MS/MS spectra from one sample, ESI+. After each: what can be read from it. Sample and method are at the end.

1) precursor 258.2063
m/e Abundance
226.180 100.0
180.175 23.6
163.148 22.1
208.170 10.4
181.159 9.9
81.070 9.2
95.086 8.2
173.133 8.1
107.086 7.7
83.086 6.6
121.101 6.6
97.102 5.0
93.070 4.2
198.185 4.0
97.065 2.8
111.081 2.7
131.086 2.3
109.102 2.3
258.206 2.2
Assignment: C14H28NO3+; most likely C14H27NO3 as [M+H]+. No structure assigned. Confidence 0.99. tR 548 s.
Peaks: 81.070 C6H9+ (loss of C8H19NO3); 83.086 C6H11+ (loss of C8H17NO3); 93.070 C7H9+ (loss of C7H19NO3); 95.086 C7H11+ (loss of C7H17NO3); 97.102 C7H13+ (loss of C7H15NO3); 107.086 C8H11+ (loss of C6H17NO3); 121.101 C9H13+ (loss of C5H15NO3); 163.148 C12H19+ (loss of C2H9NO3); 173.133 C13H17+ (loss of CH11NO3); 180.175 C12H22N+ (loss of C2H6O3); 181.159 C12H21O+ (loss of C2H7NO2); 208.170 C13H22NO+ (loss of CH6O2); 226.180 C13H24NO2+ (loss of CH4O); 258.206 C14H28NO3+ precursor
Chance of each structure for C14H27NO3 [M+H]+: COC(=O)CCCCCCCCCCCC(N)=O (in silico): 9%; 14-amino-14-oxotetradecanoic acid, NC(=O)CCCCCCCCCCCCC(=O)O (in silico): 3%; not listed: 88%

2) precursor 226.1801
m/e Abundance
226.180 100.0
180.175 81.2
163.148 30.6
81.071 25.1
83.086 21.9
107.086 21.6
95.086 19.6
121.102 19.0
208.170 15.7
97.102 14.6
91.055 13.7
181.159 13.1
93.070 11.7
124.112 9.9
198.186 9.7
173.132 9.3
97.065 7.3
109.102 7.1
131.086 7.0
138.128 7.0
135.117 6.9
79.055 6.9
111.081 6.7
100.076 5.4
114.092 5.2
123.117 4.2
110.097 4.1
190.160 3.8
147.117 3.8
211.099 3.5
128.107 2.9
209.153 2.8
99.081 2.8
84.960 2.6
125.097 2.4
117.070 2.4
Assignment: The ion is C13H24NO2+. Confidence 1.00. tR 548 s.
Peaks: 79.055 C6H7+ (loss of C7H17NO2); 81.071 C6H9+ (loss of C7H15NO2); 83.086 C6H11+ (loss of C7H13NO2); 91.055 C7H7+ (loss of C6H17NO2); 93.070 C7H9+ (loss of C6H15NO2); 95.086 C7H11+ (loss of C6H13NO2); 97.065 C6H9O+ (loss of C7H15NO); 97.102 C7H13+ (loss of C6H11NO2); 100.076 C5H10NO+ (loss of C8H14O); 107.086 C8H11+ (loss of C5H13NO2); 109.102 C8H13+ (loss of C5H11NO2); 110.097 C7H12N+ (loss of C6H12O2); 111.081 C7H11O+ (loss of C6H13NO); 114.092 C6H12NO+ (loss of C7H12O); 121.102 C9H13+ (loss of C4H11NO2); 123.117 C9H15+ (loss of C4H9NO2); 124.112 C8H14N+ (loss of C5H10O2); 131.086 C10H11+ (loss of C3H13NO2); 135.117 C10H15+ (loss of C3H9NO2); 138.128 C9H16N+ (loss of C4H8O2); 147.117 C11H15+ (loss of C2H9NO2); 163.148 C12H19+ (loss of CH5NO2); 173.132 C13H17+ (loss of 2 H2O + NH3); 180.175 C12H22N+ (loss of CH2O2); 181.159 C12H21O+ (loss of CH3NO); 190.160 C13H20N+ (loss of 2 H2O); 198.186 C12H24NO+ (loss of CO); 208.170 C13H22NO+ (loss of H2O); 226.180 C13H24NO2+ precursor
Chance of each structure: 13-amino-13-oxotridecanoic acid, NC(=O)CCCCCCCCCCCC(=O)O as [M+H-H2O]+ (in silico): 9%; azacyclotetradecane-2,14-dione, O=C1CCCCCCCCCCCC(=O)N1 as [M+H]+: 3%; 12-(methylamino)-12-oxododecanoic acid, CNC(=O)CCCCCCCCCCC(=O)O as [M+H-H2O]+: 3%; not listed: 85%

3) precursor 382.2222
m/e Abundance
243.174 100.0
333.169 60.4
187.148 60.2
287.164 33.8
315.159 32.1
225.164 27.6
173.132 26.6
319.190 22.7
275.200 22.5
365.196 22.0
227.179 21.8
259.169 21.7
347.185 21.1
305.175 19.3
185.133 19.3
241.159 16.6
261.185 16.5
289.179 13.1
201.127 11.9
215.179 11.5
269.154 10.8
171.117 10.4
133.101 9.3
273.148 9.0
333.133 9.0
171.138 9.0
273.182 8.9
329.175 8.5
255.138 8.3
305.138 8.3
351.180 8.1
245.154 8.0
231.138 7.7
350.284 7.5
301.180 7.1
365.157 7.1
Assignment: C20H32NO6+; most likely C20H28O6 as [M+NH4]+. No structure assigned. Confidence 0.99. tR 549 s.
Peaks: 133.101 C10H13+; 171.117 C13H15+; 171.138 C10H19O2+; 173.132 C13H17+; 185.133 C14H17+ (loss of C6H15NO6); 187.148 C14H19+ (loss of C6H13NO6); 201.127 C14H17O+ (loss of C6H15NO5); 215.179 C16H23+ (loss of C4H9NO6); 225.164 C17H21+ (loss of C3H11NO6); 227.179 C17H23+ (loss of C3H9NO6); 231.138 C15H19O2+ (loss of C5H13NO4); 241.159 C17H21O+ (loss of C3H11NO5); 243.174 C17H23O+ (loss of C3H9NO5); 245.154 C16H21O2+ (loss of C4H11NO4); 255.138 C17H19O2+ (loss of C3H13NO4); 261.185 C17H25O2+ (loss of C3H7NO4); 269.154 C18H21O2+ (loss of C2H11NO4)

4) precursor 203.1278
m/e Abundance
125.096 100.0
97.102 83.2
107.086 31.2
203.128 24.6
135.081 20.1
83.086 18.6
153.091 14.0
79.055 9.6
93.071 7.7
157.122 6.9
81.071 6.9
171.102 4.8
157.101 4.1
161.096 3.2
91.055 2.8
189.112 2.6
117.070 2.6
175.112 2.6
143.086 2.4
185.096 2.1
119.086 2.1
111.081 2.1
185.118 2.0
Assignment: The ion is C10H19O4+. May be an in-source fragment. Confidence 1.00. tR 555 s.
Peaks: 79.055 C6H7+ (loss of C4H12O4); 81.071 C6H9+ (loss of C4H10O4); 83.086 C6H11+ (loss of C4H8O4); 93.071 C7H9+ (loss of C3H10O4); 97.102 C7H13+ (loss of C3H6O4); 107.086 C8H11+ (loss of C2H8O4); 125.096 C8H13O+ (loss of C2H6O3); 135.081 C9H11O+ (loss of CH8O3); 153.091 C9H13O2+ (loss of CH6O2); 157.122 C9H17O2+ (loss of CH2O2); 171.102 C9H15O3+ (loss of CH4O); 203.128 C10H19O4+ precursor

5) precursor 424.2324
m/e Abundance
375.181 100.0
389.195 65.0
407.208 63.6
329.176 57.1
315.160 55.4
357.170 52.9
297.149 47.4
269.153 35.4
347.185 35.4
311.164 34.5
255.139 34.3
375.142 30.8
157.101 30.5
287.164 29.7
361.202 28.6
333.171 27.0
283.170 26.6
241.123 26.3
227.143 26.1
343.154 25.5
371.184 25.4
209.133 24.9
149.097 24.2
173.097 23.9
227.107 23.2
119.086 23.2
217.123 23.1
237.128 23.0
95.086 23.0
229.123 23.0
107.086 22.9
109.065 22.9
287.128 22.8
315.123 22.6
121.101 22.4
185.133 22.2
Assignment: C22H34NO7+; most likely C22H30O7 as [M+NH4]+. No structure assigned. Confidence 0.94. tR 558 s.
Peaks: 95.086 C7H11+; 107.086 C8H11+; 109.065 C7H9O+; 119.086 C9H11+; 121.101 C9H13+; 149.097 C10H13O+; 157.101 C12H13+; 173.097 C12H13O+; 185.133 C14H17+; 209.133 C16H17+; 217.123 C14H17O2+; 227.107 C15H15O2+ (loss of C7H19NO5); 227.143 C16H19O+ (loss of C6H15NO6); 229.123 C15H17O2+ (loss of C7H17NO5); 283.170 C19H23O2+ (loss of C3H11NO5); 297.149 C19H21O3+ (loss of C3H13NO4); 311.164 C20H23O3+ (loss of C2H11NO4); 315.160 C19H23O4+ (loss of C3H11NO3); 329.176 C20H25O4+ (loss of C2H9NO3); 333.171 C19H25O5+ (loss of C3H9NO2); 357.170 C21H25O5+ (loss of CH9NO2); 361.202 C21H29O5+ (loss of CH5NO2); 375.181 C21H27O6+ (loss of CH7NO); 407.208 C22H31O7+ (loss of NH3)

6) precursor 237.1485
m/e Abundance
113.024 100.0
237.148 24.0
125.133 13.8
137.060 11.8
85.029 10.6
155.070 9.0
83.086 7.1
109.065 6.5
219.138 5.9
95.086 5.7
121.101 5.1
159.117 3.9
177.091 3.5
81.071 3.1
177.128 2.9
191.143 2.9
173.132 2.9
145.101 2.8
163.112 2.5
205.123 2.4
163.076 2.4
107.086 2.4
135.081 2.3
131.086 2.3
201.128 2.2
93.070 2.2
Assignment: The ion is C14H21O3+. Confidence 1.00. tR 561 s.
Peaks: 83.086 C6H11+ (loss of C8H10O3); 85.029 C4H5O2+ (loss of C10H16O); 95.086 C7H11+ (loss of C7H10O3); 109.065 C7H9O+ (loss of C7H12O2); 113.024 C5H5O3+ (loss of C9H16); 121.101 C9H13+ (loss of C5H8O3); 125.133 C9H17+ (loss of C5H4O3); 137.060 C8H9O2+ (loss of C6H12O); 155.070 C8H11O3+ (loss of C6H10); 237.148 C14H21O3+ precursor

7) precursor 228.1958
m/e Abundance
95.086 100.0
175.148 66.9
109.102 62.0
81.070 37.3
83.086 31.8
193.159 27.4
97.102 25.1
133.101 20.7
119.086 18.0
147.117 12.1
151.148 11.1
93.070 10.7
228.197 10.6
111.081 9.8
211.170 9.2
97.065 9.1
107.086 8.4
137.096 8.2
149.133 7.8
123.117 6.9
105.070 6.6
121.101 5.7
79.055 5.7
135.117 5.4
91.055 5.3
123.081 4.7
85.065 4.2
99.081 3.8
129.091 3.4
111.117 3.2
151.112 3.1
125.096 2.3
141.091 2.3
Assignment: The ion is C13H26NO2+. Confidence 1.00. tR 563 s.
Peaks: 79.055 C6H7+ (loss of C7H19NO2); 81.070 C6H9+ (loss of C7H17NO2); 83.086 C6H11+ (loss of C7H15NO2); 85.065 C5H9O+ (loss of C8H17NO); 91.055 C7H7+ (loss of C6H19NO2); 93.070 C7H9+ (loss of C6H17NO2); 95.086 C7H11+ (loss of C6H15NO2); 97.065 C6H9O+ (loss of C7H17NO); 97.102 C7H13+ (loss of C6H13NO2); 105.070 C8H9+ (loss of C5H17NO2); 107.086 C8H11+ (loss of C5H15NO2); 109.102 C8H13+ (loss of C5H13NO2); 111.081 C7H11O+ (loss of C6H15NO); 119.086 C9H11+ (loss of C4H15NO2); 121.101 C9H13+ (loss of C4H13NO2); 123.081 C8H11O+ (loss of C5H15NO); 123.117 C9H15+ (loss of C4H11NO2); 133.101 C10H13+ (loss of C3H13NO2); 135.117 C10H15+ (loss of C3H11NO2); 147.117 C11H15+ (loss of C2H11NO2); 149.133 C11H17+ (loss of C2H9NO2); 151.148 C11H19+ (loss of C2H7NO2); 175.148 C13H19+ (loss of 2 H2O + NH3); 193.159 C13H21O+ (loss of H2O + NH3); 211.170 C13H23O2+ (loss of NH3); 228.197 C13H26NO2+ precursor

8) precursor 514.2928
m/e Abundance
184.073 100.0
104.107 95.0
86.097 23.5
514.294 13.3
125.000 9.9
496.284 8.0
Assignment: Lipid: LPC 18:5 (C26H44NO7P, [M+H]+). tR 563 s.
Peaks: 86.097 C5H12N+; 104.107 C5H14NO+; 125.000 C2H6O4P+; 184.073 C5H15NO4P+; 496.284 C26H43NO6P+ (loss of H2O); 514.294 C26H45NO7P+ precursor

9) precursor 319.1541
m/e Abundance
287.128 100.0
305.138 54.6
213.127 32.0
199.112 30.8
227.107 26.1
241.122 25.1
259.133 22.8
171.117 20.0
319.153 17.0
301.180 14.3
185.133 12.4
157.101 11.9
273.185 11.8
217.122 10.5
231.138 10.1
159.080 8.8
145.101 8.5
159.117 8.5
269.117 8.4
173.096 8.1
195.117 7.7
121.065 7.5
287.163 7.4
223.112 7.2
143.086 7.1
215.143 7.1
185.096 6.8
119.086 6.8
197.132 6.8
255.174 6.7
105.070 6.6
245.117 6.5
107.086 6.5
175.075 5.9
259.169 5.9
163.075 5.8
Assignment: The ion is C18H23O5+. Confidence 1.00. tR 564 s.
Peaks: 105.070 C8H9+; 107.086 C8H11+; 119.086 C9H11+; 121.065 C8H9O+ (loss of C10H14O4); 143.086 C11H11+ (loss of C7H12O5); 145.101 C11H13+ (loss of C7H10O5); 157.101 C12H13+ (loss of C6H10O5); 159.080 C11H11O+ (loss of C7H12O4); 159.117 C12H15+ (loss of C6H8O5); 163.075 C10H11O2+ (loss of C8H12O3); 171.117 C13H15+ (loss of C5H8O5); 173.096 C12H13O+ (loss of C6H10O4); 175.075 C11H11O2+ (loss of C7H12O3); 185.096 C13H13O+ (loss of C5H10O4); 185.133 C14H17+ (loss of C4H6O5); 195.117 C15H15+ (loss of C3H8O5); 197.132 C15H17+ (loss of C3H6O5); 199.112 C14H15O+ (loss of C4H8O4); 213.127 C15H17O+ (loss of C3H6O4); 215.143 C15H19O+ (loss of C3H4O4); 217.122 C14H17O2+ (loss of C4H6O3); 223.112 C16H15O+ (loss of C2H8O4); 227.107 C15H15O2+ (loss of C3H8O3); 231.138 C15H19O2+ (loss of C3H4O3); 241.122 C16H17O2+ (loss of C2H6O3); 259.133 C16H19O3+ (loss of C2H4O2); 287.128 C17H19O4+ (loss of CH4O); 319.153 C18H23O5+ precursor

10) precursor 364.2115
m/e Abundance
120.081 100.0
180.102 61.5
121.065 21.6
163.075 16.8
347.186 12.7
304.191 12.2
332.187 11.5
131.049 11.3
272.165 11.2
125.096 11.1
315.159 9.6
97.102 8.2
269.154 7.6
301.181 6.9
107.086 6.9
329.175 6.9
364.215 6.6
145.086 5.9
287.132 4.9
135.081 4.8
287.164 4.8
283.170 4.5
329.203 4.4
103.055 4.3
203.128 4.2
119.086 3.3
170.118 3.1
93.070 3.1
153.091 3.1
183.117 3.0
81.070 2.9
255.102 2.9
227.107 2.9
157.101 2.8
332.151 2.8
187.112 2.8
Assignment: C20H30NO5+; most likely C20H29NO5 as [M+H]+. No structure assigned. Confidence 0.99. tR 565 s.
Peaks: 97.102 C7H13+; 103.055 C8H7+; 107.086 C8H11+; 120.081 C8H10N+; 121.065 C8H9O+; 125.096 C8H13O+; 131.049 C9H7O+; 135.081 C9H11O+; 145.086 C7H13O3+; 163.075 C10H11O2+; 180.102 C10H14NO2+ (loss of C10H16O3); 203.128 C10H19O4+ (loss of C10H11NO); 269.154 C18H21O2+ (loss of C2H9NO3); 272.165 C17H22NO2+ (loss of C3H8O3); 283.170 C19H23O2+ (loss of CH7NO3); 301.181 C19H25O3+ (loss of CH5NO2); 332.187 C19H26NO4+ (loss of CH4O); 347.186 C20H27O5+ (loss of NH3); 364.215 C20H30NO5+ precursor

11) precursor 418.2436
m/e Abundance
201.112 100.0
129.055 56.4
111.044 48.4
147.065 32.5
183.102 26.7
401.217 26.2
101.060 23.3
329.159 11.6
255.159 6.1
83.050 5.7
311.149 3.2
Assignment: The ion is C20H36NO8+. Confidence 1.00. tR 570 s.
Peaks: 83.050 C5H7O+; 101.060 C5H9O2+; 111.044 C6H7O2+; 129.055 C6H9O3+; 147.065 C6H11O4+; 183.102 C10H15O3+; 201.112 C10H17O4+

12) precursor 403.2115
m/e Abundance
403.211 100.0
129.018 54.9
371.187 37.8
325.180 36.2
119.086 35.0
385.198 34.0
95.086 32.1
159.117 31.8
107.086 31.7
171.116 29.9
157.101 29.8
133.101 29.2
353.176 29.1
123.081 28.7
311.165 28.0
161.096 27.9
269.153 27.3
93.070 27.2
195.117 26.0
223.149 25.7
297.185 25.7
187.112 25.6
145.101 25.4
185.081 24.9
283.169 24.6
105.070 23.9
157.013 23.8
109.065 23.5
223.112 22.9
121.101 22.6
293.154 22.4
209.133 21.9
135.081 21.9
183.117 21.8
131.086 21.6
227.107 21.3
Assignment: The ion is C23H31O6+. Confidence 0.99. tR 573 s.
Peaks: 93.070 C7H9+; 95.086 C7H11+; 105.070 C8H9+; 107.086 C8H11+; 109.065 C7H9O+; 119.086 C9H11+; 121.101 C9H13+; 123.081 C8H11O+; 129.018 C5H5O4+; 131.086 C10H11+; 133.101 C10H13+; 135.081 C9H11O+; 145.101 C11H13+; 157.013 C6H5O5+; 157.101 C12H13+; 159.117 C12H15+; 161.096 C11H13O+; 183.117 C14H15+; 185.081 C9H13O4+; 187.112 C13H15O+; 195.117 C15H15+; 209.133 C16H17+ (loss of C7H14O6); 223.112 C16H15O+ (loss of C7H16O5); 223.149 C17H19+ (loss of C6H12O6); 227.107 C15H15O2+ (loss of C8H16O4); 283.169 C19H23O2+ (loss of C4H8O4); 293.154 C20H21O2+ (loss of C3H10O4); 297.185 C20H25O2+ (loss of C3H6O4); 311.165 C20H23O3+ (loss of C3H8O3); 325.180 C21H25O3+ (loss of C2H6O3); 353.176 C22H25O4+ (loss of CH6O2); 371.187 C22H27O5+ (loss of CH4O); 403.211 C23H31O6+ precursor

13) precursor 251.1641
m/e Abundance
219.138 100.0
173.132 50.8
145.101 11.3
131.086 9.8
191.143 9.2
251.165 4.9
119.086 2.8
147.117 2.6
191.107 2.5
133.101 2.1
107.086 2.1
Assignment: C15H23O3+; most likely C15H22O3 as [M+H]+. No structure assigned. Confidence 0.96. tR 574 s.
Peaks: 131.086 C10H11+ (loss of C5H12O3); 145.101 C11H13+ (loss of C4H10O3); 173.132 C13H17+ (loss of C2H6O3); 191.143 C13H19O+ (loss of C2H4O2); 219.138 C14H19O2+ (loss of CH4O); 251.165 C15H23O3+ precursor
Chance of each structure for C15H22O3 [M+H]+: C=C1C2CCC(C)(C)C1CCC(=O)C2C(=O)OC: 6%; 3-(2-adamantyl)-2-(methoxymethyl)prop-2-enoic acid, COCC(=CC1C2CC3CC(C2)CC1C3)C(=O)O: 4%; not listed: 90%

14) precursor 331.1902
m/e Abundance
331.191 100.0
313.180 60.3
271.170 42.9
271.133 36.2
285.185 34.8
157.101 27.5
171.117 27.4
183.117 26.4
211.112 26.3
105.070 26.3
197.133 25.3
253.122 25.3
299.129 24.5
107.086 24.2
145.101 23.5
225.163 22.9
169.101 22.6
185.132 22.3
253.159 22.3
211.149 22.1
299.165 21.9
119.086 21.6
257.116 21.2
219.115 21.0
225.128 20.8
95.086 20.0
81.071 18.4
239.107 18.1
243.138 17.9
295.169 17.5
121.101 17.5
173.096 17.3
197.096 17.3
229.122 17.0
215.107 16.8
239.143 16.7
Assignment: The ion is C20H27O4+. Confidence 1.00. tR 575 s.
Peaks: 81.071 C6H9+; 95.086 C7H11+; 105.070 C8H9+; 107.086 C8H11+; 119.086 C9H11+; 121.101 C9H13+; 145.101 C11H13+ (loss of C9H14O4); 157.101 C12H13+ (loss of C8H14O4); 169.101 C13H13+ (loss of C7H14O4); 171.117 C13H15+ (loss of C7H12O4); 173.096 C12H13O+ (loss of C8H14O3); 183.117 C14H15+ (loss of C6H12O4); 197.096 C14H13O+ (loss of C6H14O3); 197.133 C15H17+ (loss of C5H10O4); 211.112 C15H15O+ (loss of C5H12O3); 211.149 C16H19+ (loss of C4H8O4); 215.107 C14H15O2+ (loss of C6H12O2); 225.128 C16H17O+ (loss of C4H10O3); 243.138 C16H19O2+ (loss of C4H8O2); 253.159 C18H21O+ (loss of C2H6O3); 271.133 C17H19O3+ (loss of C3H8O); 271.170 C18H23O2+ (loss of C2H4O2); 285.185 C19H25O2+ (loss of CH2O2); 295.169 C20H23O2+ (loss of 2 H2O); 299.165 C19H23O3+ (loss of CH4O); 313.180 C20H25O3+ (loss of H2O); 331.191 C20H27O4+ precursor

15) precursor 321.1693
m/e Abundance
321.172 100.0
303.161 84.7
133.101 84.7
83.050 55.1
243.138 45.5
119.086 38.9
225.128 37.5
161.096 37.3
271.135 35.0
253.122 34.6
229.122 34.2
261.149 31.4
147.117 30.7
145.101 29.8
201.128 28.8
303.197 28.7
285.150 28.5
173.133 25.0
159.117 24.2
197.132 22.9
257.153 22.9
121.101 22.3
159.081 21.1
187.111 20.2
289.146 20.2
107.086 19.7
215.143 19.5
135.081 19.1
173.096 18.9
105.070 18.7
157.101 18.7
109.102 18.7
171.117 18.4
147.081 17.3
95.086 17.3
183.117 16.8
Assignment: C18H25O5+; most likely C18H24O5 as [M+H]+. No structure assigned. Confidence 0.86. tR 576 s.
Peaks: 83.050 C5H7O+; 95.086 C7H11+; 105.070 C8H9+; 107.086 C8H11+; 109.102 C8H13+; 119.086 C9H11+; 121.101 C9H13+; 133.101 C10H13+ (loss of C8H12O5); 135.081 C9H11O+ (loss of C9H14O4); 145.101 C11H13+ (loss of C7H12O5); 147.081 C10H11O+ (loss of C8H14O4); 147.117 C11H15+ (loss of C7H10O5); 157.101 C12H13+ (loss of C6H12O5); 159.081 C11H11O+ (loss of C7H14O4); 159.117 C12H15+ (loss of C6H10O5); 161.096 C11H13O+ (loss of C7H12O4); 171.117 C13H15+ (loss of C5H10O5); 173.096 C12H13O+ (loss of C6H12O4); 173.133 C13H17+ (loss of C5H8O5); 183.117 C14H15+ (loss of C4H10O5); 201.128 C14H17O+ (loss of C4H8O4); 215.143 C15H19O+ (loss of C3H6O4); 225.128 C16H17O+ (loss of C2H8O4); 229.122 C15H17O2+ (loss of C3H8O3); 243.138 C16H19O2+ (loss of C2H6O3); 253.122 C17H17O2+ (loss of CH8O3); 261.149 C16H21O3+ (loss of C2H4O2); 271.135 C17H19O3+ (loss of CH6O2); 285.150 C18H21O3+ (loss of 2 H2O); 303.161 C18H23O4+ (loss of H2O); 321.172 C18H25O5+ precursor

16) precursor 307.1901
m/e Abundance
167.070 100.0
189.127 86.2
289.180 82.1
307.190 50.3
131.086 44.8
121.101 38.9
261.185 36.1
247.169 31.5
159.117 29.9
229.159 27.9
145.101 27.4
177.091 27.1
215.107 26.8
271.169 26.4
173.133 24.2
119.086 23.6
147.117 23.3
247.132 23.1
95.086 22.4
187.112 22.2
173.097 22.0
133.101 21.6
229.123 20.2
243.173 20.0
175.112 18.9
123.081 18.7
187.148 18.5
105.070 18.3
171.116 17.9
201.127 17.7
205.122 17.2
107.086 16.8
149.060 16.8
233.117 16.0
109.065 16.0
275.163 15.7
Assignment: The ion is C18H27O4+. Confidence 1.00. tR 576 s.
Peaks: 95.086 C7H11+; 105.070 C8H9+; 107.086 C8H11+; 109.065 C7H9O+ (loss of C11H18O3); 119.086 C9H11+ (loss of C9H16O4); 121.101 C9H13+ (loss of C9H14O4); 123.081 C8H11O+ (loss of C10H16O3); 131.086 C10H11+ (loss of C8H16O4); 133.101 C10H13+ (loss of C8H14O4); 145.101 C11H13+ (loss of C7H14O4); 147.117 C11H15+ (loss of C7H12O4); 149.060 C9H9O2+ (loss of C9H18O2); 159.117 C12H15+ (loss of C6H12O4); 167.070 C9H11O3+ (loss of C9H16O); 173.097 C12H13O+ (loss of C6H14O3); 173.133 C13H17+ (loss of C5H10O4); 175.112 C12H15O+ (loss of C6H12O3); 177.091 C11H13O2+ (loss of C7H14O2); 187.112 C13H15O+ (loss of C5H12O3); 187.148 C14H19+ (loss of C4H8O4); 189.127 C13H17O+ (loss of C5H10O3); 201.127 C14H17O+ (loss of C4H10O3); 205.122 C13H17O2+ (loss of C5H10O2); 229.123 C15H17O2+ (loss of C3H10O2); 229.159 C16H21O+ (loss of C2H6O3); 233.117 C14H17O3+ (loss of C4H10O); 247.169 C16H23O2+ (loss of C2H4O2); 261.185 C17H25O2+ (loss of CH2O2); 271.169 C18H23O2+ (loss of 2 H2O); 307.190 C18H27O4+ precursor

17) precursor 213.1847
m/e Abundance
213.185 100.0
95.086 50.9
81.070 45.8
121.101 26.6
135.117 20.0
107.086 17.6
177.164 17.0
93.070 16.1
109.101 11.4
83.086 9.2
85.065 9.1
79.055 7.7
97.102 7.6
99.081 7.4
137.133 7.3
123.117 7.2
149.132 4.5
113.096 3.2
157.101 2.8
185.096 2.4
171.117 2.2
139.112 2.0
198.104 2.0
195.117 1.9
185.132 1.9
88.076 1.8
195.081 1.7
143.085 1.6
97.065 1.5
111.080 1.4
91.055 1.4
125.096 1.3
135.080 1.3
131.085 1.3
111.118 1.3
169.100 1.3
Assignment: C13H25O2+; most likely C13H24O2 as [M+H]+. No structure assigned. Confidence 0.91. tR 577 s.
Peaks: 79.055 C6H7+ (loss of C7H18O2); 81.070 C6H9+ (loss of C7H16O2); 83.086 C6H11+ (loss of C7H14O2); 85.065 C5H9O+ (loss of C8H16O); 93.070 C7H9+ (loss of C6H16O2); 95.086 C7H11+ (loss of C6H14O2); 97.102 C7H13+ (loss of C6H12O2); 99.081 C6H11O+ (loss of C7H14O); 107.086 C8H11+ (loss of C5H14O2); 109.101 C8H13+ (loss of C5H12O2); 113.096 C7H13O+ (loss of C6H12O); 123.117 C9H15+ (loss of C4H10O2); 135.117 C10H15+ (loss of C3H10O2); 137.133 C10H17+ (loss of C3H8O2); 139.112 C9H15O+ (loss of C4H10O); 149.132 C11H17+ (loss of C2H8O2); 177.164 C13H21+ (loss of 2 H2O); 213.185 C13H25O2+ precursor

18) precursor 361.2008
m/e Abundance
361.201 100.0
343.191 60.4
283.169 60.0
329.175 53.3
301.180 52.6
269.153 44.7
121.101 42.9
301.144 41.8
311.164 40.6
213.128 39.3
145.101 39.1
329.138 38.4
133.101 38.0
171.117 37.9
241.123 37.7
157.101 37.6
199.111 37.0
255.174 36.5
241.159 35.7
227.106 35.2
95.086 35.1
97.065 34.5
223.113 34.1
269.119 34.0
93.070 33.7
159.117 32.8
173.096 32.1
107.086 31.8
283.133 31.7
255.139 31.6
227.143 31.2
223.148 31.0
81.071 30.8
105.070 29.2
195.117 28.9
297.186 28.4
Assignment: The ion is C21H29O5+. Confidence 0.99. tR 578 s.
Peaks: 81.071 C6H9+; 93.070 C7H9+; 95.086 C7H11+; 97.065 C6H9O+; 105.070 C8H9+; 107.086 C8H11+; 121.101 C9H13+; 133.101 C10H13+; 145.101 C11H13+; 157.101 C12H13+; 159.117 C12H15+; 171.117 C13H15+ (loss of C8H14O5); 173.096 C12H13O+ (loss of C9H16O4); 195.117 C15H15+ (loss of C6H14O5); 213.128 C15H17O+ (loss of C6H12O4); 223.148 C17H19+ (loss of C4H10O5); 227.143 C16H19O+ (loss of C5H10O4); 241.123 C16H17O2+ (loss of C5H12O3); 241.159 C17H21O+ (loss of C4H8O4); 255.139 C17H19O2+ (loss of C4H10O3); 283.133 C18H19O3+ (loss of C3H10O2); 297.186 C20H25O2+ (loss of CH2O2 + H2O); 301.144 C18H21O4+ (loss of C3H8O); 301.180 C19H25O3+ (loss of C2H4O2); 311.164 C20H23O3+ (loss of CH6O2); 329.175 C20H25O4+ (loss of CH4O); 343.191 C21H27O4+ (loss of H2O); 361.201 C21H29O5+ precursor

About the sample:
Source given for the study: environmental samples
Mass spectrometer: Q Exactive
Preparation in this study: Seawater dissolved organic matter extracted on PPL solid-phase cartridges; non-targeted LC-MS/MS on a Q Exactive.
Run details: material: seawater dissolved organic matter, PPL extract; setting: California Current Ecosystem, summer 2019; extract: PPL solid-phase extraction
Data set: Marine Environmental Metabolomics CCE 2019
